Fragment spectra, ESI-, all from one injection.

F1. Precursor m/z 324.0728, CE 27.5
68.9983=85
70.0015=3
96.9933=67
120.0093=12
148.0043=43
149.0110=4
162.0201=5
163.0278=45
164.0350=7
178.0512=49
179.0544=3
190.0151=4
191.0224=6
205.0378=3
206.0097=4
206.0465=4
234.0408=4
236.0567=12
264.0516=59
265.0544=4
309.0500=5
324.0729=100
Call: Composition C14H14NO8-; not identified further.
Annotated peaks: 68.9983: C3HO2-; 96.9933: C4HO3-; 163.0278: C8H5NO3-•; 164.0350: C8H6NO3-; 178.0512: C9H8NO3-; 206.0465: C10H8NO4-; 234.0408: C11H8NO5- loss of C3H6O3; 236.0567: C11H10NO5- loss of C3H4O3; 264.0516: C12H10NO6- loss of C2H4O2; 324.0729: precursor

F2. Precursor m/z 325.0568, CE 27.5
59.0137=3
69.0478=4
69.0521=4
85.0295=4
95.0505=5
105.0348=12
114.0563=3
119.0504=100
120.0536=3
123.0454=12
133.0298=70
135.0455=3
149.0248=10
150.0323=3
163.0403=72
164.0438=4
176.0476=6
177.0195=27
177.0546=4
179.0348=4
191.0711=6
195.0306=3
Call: Best ion formula, uncertain: C14H13O9-.
Annotated peaks: 95.0505: C6H7O-; 105.0348: C7H5O-; 119.0504: C8H7O-; 123.0454: C7H7O2-; 133.0298: C8H5O2-; 149.0248: C8H5O3-; 163.0403: C9H7O3-; 177.0195: C9H5O4-; 191.0711: C11H11O3-

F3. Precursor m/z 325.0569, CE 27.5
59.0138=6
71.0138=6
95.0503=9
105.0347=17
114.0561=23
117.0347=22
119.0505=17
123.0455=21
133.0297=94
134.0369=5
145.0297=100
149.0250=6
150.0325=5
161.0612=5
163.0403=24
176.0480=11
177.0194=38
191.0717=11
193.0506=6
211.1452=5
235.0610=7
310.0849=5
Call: Best formula C14H14O9 as [M-H]-; not identified further.
Annotated peaks: 59.0138: C2H3O2-; 71.0138: C3H3O2-; 95.0503: C6H7O-; 105.0347: C7H5O-; 117.0347: C8H5O-; 119.0505: C8H7O-; 123.0455: C7H7O2-; 133.0297: C8H5O2-; 145.0297: C9H5O2-; 149.0250: C8H5O3-; 161.0612: C10H9O2-; 163.0403: C9H7O3-; 176.0480: C10H8O3-•; 177.0194: C9H5O4-; 191.0717: C11H11O3-; 193.0506: C10H9O4-; 235.0610: C12H11O5- loss of C2H2O4

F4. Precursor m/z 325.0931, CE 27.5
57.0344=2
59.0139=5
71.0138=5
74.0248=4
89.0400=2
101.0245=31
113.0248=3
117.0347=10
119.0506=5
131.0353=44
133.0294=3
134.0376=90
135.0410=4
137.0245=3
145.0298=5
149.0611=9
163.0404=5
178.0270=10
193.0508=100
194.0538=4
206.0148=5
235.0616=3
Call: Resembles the [M-H]- spectrum of feruloyl malate (COc1cc(C=CC(=O)OC(CC(=O)O)C(=O)O)ccc1O, m/z 309.0616); the precursor differs by +CH4. 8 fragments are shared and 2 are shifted. Likely C15H18O8, observed as [M-H]-. The link is tentative.
Annotated peaks: 57.0344: C3H5O-; 71.0138: C3H3O2-; 89.0400: C7H5-; 117.0347: C8H5O-; 131.0353: C5H7O4-; 133.0294: C8H5O2-; 134.0376: C8H6O2-•; 149.0611: C9H9O2-; 178.0270: C9H6O4-•; 193.0508: C10H9O4-

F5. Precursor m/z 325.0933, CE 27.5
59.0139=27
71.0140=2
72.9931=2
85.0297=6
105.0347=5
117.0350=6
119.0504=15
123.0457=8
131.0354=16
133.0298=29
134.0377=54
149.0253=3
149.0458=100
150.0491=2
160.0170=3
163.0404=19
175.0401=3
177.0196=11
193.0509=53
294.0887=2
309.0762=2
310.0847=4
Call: Likely formula C15H18O8 ([M-H]-, ion C15H17O8-).
Annotated peaks: 59.0139: C2H3O2-; 85.0297: C4H5O2-; 105.0347: C7H5O-; 117.0350: C8H5O-; 119.0504: C8H7O-; 123.0457: C7H7O2-; 131.0354: C5H7O4-; 133.0298: C8H5O2-; 134.0377: C8H6O2-•; 149.0458: C5H9O5-; 163.0404: C9H7O3-; 177.0196: C9H5O4-; 193.0509: C10H9O4-
Ranked candidates for C15H18O8 [M-H]-: COc1cc(C=CC(=O)OCC(O)C(O)C(O)C=O)ccc1O: 0.08; COc1cc(C=CC(=O)OC(CC(O)CO)C(=O)O)ccc1O (in silico): 0.04; none of these: 0.88

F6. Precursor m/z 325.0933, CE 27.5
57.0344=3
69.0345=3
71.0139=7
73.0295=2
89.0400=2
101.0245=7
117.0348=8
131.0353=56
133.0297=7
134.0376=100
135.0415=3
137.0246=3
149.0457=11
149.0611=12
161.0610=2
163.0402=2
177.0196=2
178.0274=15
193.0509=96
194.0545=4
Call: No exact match. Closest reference: feruloyl malate, COc1cc(C=CC(=O)OC(CC(=O)O)C(=O)O)ccc1O ([M-H]- 309.0616), shifted by +16.0313 (+CH4). (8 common, 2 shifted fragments) Ion C15H17O8-, neutral C15H18O8. The scaffold is a hypothesis.
Annotated peaks: 57.0344: C3H5O-; 71.0139: C3H3O2-; 89.0400: C7H5-; 117.0348: C8H5O-; 131.0353: C5H7O4-; 133.0297: C8H5O2-; 134.0376: C8H6O2-•; 149.0457: C5H9O5-; 149.0611: C9H9O2-; 178.0274: C9H6O4-•; 193.0509: C10H9O4-

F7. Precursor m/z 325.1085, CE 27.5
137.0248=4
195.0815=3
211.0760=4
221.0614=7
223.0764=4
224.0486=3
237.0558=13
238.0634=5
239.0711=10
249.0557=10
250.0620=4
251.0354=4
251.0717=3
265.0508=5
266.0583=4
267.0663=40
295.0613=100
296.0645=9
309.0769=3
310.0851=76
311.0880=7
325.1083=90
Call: Likely formula C19H18O5 ([M-H]-, ion C19H17O5-).
Annotated peaks: 221.0614: C15H9O2-; 237.0558: C15H9O3- loss of C4H8O2; 239.0711: C15H11O3- loss of C4H6O2; 249.0557: C16H9O3- loss of C3H8O2; 265.0508: C16H9O4- loss of C3H8O; 267.0663: C16H11O4- loss of C3H6O; 295.0613: C17H11O5- loss of C2H6; 310.0851: C18H14O5-•; 325.1083: precursor

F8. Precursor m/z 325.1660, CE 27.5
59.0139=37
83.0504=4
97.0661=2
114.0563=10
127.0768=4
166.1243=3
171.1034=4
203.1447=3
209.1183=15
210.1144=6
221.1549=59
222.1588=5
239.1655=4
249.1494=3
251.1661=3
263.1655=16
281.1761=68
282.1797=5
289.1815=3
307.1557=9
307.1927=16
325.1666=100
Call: Composition C17H25O6-; not identified further.
Annotated peaks: 59.0139: C2H3O2-; 83.0504: C5H7O-; 127.0768: C7H11O2-; 171.1034: C9H15O3-; 209.1183: C12H17O3-; 221.1549: C14H21O2-; 239.1655: C14H23O3- loss of C3H2O3; 249.1494: C15H21O3- loss of C2H4O3; 251.1661: C15H23O3- loss of C2H2O3; 263.1655: C16H23O3- loss of CH2O3; 281.1761: C16H25O4- loss of CO2; 307.1557: C17H23O5- loss of H2O; 325.1666: precursor

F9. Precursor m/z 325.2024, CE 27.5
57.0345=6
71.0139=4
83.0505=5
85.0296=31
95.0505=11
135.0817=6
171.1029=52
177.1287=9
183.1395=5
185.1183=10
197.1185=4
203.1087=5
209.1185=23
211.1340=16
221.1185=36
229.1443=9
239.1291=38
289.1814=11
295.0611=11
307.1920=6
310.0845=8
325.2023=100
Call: Likely formula C18H30O5 ([M-H]-, ion C18H29O5-).
Annotated peaks: 57.0345: C3H5O-; 71.0139: C3H3O2-; 83.0505: C5H7O-; 85.0296: C4H5O2-; 95.0505: C6H7O-; 135.0817: C9H11O-; 171.1029: C9H15O3-; 177.1287: C12H17O-; 183.1395: C11H19O2-; 185.1183: C10H17O3-; 197.1185: C11H17O3-; 209.1185: C12H17O3-; 211.1340: C12H19O3-; 221.1185: C13H17O3-; 229.1443: C12H21O4- loss of C6H8O; 239.1291: C13H19O4- loss of C5H10O; 289.1814: C18H25O3- loss of 2 H2O; 307.1920: C18H27O4- loss of H2O; 325.2023: precursor

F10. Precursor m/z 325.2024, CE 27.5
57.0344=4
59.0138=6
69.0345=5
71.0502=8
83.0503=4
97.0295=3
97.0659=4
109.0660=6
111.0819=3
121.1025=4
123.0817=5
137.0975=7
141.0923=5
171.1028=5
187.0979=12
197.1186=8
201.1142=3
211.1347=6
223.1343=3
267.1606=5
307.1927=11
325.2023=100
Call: Composition C18H29O5-; not identified further.
Annotated peaks: 57.0344: C3H5O-; 59.0138: C2H3O2-; 69.0345: C4H5O-; 71.0502: C4H7O-; 83.0503: C5H7O-; 97.0295: C5H5O2-; 97.0659: C6H9O-; 109.0660: C7H9O-; 111.0819: C7H11O-; 121.1025: C9H13-; 123.0817: C8H11O-; 137.0975: C9H13O-; 141.0923: C8H13O2-; 171.1028: C9H15O3-; 187.0979: C9H15O4-; 197.1186: C11H17O3-; 201.1142: C10H17O4-; 211.1347: C12H19O3-; 223.1343: C13H19O3-; 267.1606: C15H23O4- loss of C3H6O; 307.1927: C18H27O4- loss of H2O; 325.2023: precursor

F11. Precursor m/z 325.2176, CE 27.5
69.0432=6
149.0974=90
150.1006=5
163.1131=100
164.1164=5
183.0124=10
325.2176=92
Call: Likely formula C22H30O2 ([M-H]-, ion C22H29O2-).
Annotated peaks: 149.0974: C10H13O-; 163.1131: C11H15O-; 325.2176: precursor
Ranked candidates for C22H30O2 [M-H]-: Cc1cc(Cc2cc(C)cc(C(C)(C)C)c2O)c(O)c(C(C)C)c1: 0.19; Cc1cc(Cc2cccc(C(C)(C)C)c2O)c(O)c(C(C)(C)C)c1: 0.05; Cc1cc(Cc2cc(C(C)(C)C)ccc2O)c(O)c(C(C)(C)C)c1: 0.04; Cc1cc(O)c(C(C)C)cc1Cc1cc(C(C)(C)C)c(O)cc1C: 0.03; Cc1cc(C(C)(C)C)cc(Cc2cc(C(C)(C)C)ccc2O)c1O (in silico): 0.03; none of these: 0.66

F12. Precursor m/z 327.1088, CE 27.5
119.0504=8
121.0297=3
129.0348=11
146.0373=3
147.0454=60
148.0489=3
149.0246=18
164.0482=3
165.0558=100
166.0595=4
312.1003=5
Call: Likely formula C15H20O8 ([M-H]-, ion C15H19O8-).
Annotated peaks: 119.0504: C8H7O-; 129.0348: C9H5O-; 147.0454: C9H7O2-; 149.0246: C8H5O3-; 165.0558: C9H9O3-

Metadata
Study organism: Platycodon grandiflorus
Mass spectrometer: Q Exactive
Dataset: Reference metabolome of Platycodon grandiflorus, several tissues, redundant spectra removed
